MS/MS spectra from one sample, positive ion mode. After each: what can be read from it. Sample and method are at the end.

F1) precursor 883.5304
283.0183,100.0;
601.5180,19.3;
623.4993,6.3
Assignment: C45H81NaO13P+; most likely C45H81O13P as [M+Na]+. No structure assigned. Class: Glycerophospholipids. tR 42.3 min.
Annotated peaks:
- 283.0183 = C6H13NaO9P+

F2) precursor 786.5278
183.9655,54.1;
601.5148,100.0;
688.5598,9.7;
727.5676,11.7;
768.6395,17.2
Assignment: Lipid: PS 36:3 (C42H76NO10P, [M+H]+). tR 45.4 min.

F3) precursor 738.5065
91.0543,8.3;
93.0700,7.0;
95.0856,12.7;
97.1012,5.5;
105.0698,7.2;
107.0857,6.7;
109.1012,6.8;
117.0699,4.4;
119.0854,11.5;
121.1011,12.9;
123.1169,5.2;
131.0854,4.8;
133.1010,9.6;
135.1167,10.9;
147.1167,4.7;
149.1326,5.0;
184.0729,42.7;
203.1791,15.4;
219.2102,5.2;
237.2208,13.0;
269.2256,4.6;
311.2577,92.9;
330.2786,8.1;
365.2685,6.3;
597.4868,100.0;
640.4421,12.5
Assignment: The ion is C41H73NO8P+. Class: Glycerophospholipids. tR 47.4 min.
Annotated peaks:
- 91.0543 = C7H7+
- 93.0700 = C7H9+
- 95.0856 = C7H11+
- 97.1012 = C7H13+
- 105.0698 = C8H9+
- 107.0857 = C8H11+
- 109.1012 = C8H13+
- 117.0699 = C9H9+
- 119.0854 = C9H11+
- 121.1011 = C9H13+
- 123.1169 = C9H15+
- 131.0854 = C10H11+
- 133.1010 = C10H13+
- 135.1167 = C10H15+
- 147.1167 = C11H15+
- 149.1326 = C11H17+
- 184.0729 = C5H15NO4P+
- 203.1791 = C15H23+
- 219.2102 = C16H27+
- 237.2208 = C16H29O+
- 269.2256 = C20H29+
- 311.2577 = C19H35O3+
- 330.2786 = C22H36NO+
- 365.2685 = C22H37O4+
- 597.4868 = C39H65O4+

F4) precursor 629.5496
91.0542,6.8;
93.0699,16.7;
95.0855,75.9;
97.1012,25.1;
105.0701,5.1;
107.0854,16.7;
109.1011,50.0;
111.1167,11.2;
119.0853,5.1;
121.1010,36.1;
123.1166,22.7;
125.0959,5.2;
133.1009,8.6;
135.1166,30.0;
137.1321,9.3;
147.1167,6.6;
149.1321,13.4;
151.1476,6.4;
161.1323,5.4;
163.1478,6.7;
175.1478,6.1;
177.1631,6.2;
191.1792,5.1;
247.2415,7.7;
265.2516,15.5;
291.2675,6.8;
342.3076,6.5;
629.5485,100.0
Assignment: Best ion formula, uncertain: C41H73O4+. tR 47.4 min.
Annotated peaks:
- 91.0542 = C7H7+
- 93.0699 = C7H9+
- 95.0855 = C7H11+
- 97.1012 = C7H13+
- 105.0701 = C8H9+
- 107.0854 = C8H11+
- 109.1011 = C8H13+
- 111.1167 = C8H15+
- 119.0853 = C9H11+
- 121.1010 = C9H13+
- 123.1166 = C9H15+
- 125.0959 = C8H13O+
- 133.1009 = C10H13+
- 135.1166 = C10H15+
- 137.1321 = C10H17+
- 147.1167 = C11H15+
- 149.1321 = C11H17+
- 151.1476 = C11H19+
- 161.1323 = C12H17+
- 163.1478 = C12H19+
- 175.1478 = C13H19+
- 177.1631 = C13H21+
- 191.1792 = C14H23+
- 247.2415 = C18H31+
- 265.2516 = C18H33O+
- 291.2675 = C20H35O+
- 629.5485 = precursor

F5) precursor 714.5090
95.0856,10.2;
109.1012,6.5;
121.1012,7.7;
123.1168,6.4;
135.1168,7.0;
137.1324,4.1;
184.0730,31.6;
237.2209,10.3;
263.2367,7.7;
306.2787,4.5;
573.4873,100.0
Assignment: The ion is C39H73NO8P+. Class: Glycerophospholipids. tR 48.0 min.
Annotated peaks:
- 95.0856 = C7H11+
- 109.1012 = C8H13+
- 121.1012 = C9H13+
- 123.1168 = C9H15+
- 135.1168 = C10H15+
- 137.1324 = C10H17+
- 184.0730 = C5H15NO4P+
- 237.2209 = C16H29O+
- 263.2367 = C18H31O+
- 306.2787 = C20H36NO+
- 573.4873 = C37H65O4+

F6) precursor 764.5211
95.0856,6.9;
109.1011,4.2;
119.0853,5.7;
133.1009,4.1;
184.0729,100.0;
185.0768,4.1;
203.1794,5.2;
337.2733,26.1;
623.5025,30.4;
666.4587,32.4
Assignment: The ion is C43H75NO8P+. Class: Glycerophospholipids. tR 49.0 min.
Annotated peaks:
- 95.0856 = C7H11+
- 109.1011 = C8H13+
- 119.0853 = C9H11+
- 133.1009 = C10H13+
- 184.0729 = C5H15NO4P+
- 203.1794 = C15H23+
- 337.2733 = C21H37O3+
- 623.5025 = C41H67O4+
- 666.4587 = C38H67O7P+•

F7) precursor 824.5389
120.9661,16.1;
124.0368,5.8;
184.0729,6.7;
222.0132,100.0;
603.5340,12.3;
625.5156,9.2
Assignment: C43H80NNaO10P+; most likely C43H80NO10P as [M+Na]+. No structure assigned. Class: Glycerophospholipids. tR 49.2 min.
Candidates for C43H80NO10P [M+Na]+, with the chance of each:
- CCCCCCCCC=CCCCCCCCC(=O)OCC(COP(=O)(O)OCC(N)C(=O)OC)OC(=O)CCCCCCCC=CCCCCCCCC (25%)
- CCCCCCCCC=CCCCCCCCC(=O)OCC(COP(=O)(O)OCCNCC(=O)O)OC(=O)CCCCCCCC=CCCCCCCCC (in silico) (5%)
- something else (70%)
Annotated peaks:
- 124.0368 = C4H7NNaO2+
- 222.0132 = C4H10NNaO6P+

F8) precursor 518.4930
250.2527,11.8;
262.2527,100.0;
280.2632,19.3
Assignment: C34H64NO2+; most likely C34H65NO3 as [M+H-H2O]+. No structure assigned. tR 51.0 min.
Annotated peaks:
- 250.2527 = C17H32N+
- 262.2527 = C18H32N+
- 280.2632 = C18H34NO+

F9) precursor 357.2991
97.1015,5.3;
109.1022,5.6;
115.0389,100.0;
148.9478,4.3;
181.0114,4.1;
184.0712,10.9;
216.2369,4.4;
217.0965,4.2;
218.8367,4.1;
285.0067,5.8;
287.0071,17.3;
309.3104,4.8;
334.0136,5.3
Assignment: C21H41O4+; most likely C21H40O4 as [M+H]+. No structure assigned. Class: Fatty Acyls. tR 51.3 min.
Annotated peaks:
- 97.1015 = C7H13+
- 115.0389 = C5H7O3+

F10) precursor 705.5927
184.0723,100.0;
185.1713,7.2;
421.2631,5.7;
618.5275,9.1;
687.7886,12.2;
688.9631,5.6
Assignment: Lipid: SM 34:0;O2 (C39H81N2O6P, [M+H]+). tR 51.7 min.
Annotated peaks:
- 184.0723 = C5H15NO4P+

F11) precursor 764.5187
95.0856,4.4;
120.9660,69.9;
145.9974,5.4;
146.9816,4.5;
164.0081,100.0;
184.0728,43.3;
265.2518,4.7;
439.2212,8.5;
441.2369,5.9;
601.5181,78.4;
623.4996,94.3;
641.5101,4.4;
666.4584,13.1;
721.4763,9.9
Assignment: The ion is C41H76NNaO8P+. Class: Glycerophospholipids. tR 52.7 min.
Annotated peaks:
- 95.0856 = C7H11+
- 145.9974 = C2H6NNaO3P+
- 146.9816 = C2H5NaO4P+
- 164.0081 = C2H8NNaO4P+
- 265.2518 = C18H33O+
- 439.2212 = C21H37NaO6P+
- 441.2369 = C21H39NaO6P+
- 623.4996 = C39H68NaO4+
- 721.4763 = C39H71NaO8P+ (loss of C2H5N)

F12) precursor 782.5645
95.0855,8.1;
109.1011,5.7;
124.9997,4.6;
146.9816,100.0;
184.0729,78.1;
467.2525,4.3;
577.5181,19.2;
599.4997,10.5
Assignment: Tentative: PC 34:1 (C42H82NO8P, [M+Na]+). Class: phosphatidylcholine. tR 55.0 min.
Annotated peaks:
- 95.0855 = C7H11+
- 109.1011 = C8H13+
- 146.9816 = C2H5NaO4P+
- 467.2525 = C23H41NaO6P+

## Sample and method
Source: Homo sapiens
Instrument: LTQ Orbitrap Velos
Study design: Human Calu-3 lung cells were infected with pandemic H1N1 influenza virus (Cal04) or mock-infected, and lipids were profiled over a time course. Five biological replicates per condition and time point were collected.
This injection: treatment: pandemic H1N1 influenza virus (Cal04); material: cultured lung cells, lipid extract; method: lipidomics LC-MS/MS, positive mode, C18 column, LTQ Orbitrap Velos; strain: Calu-3; time: 36 h; extract: MPLEx chloroform/methanol, organic phase (lipids)
Study: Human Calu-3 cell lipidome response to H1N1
Keywords: omics, lipidomics, H7N9
Repository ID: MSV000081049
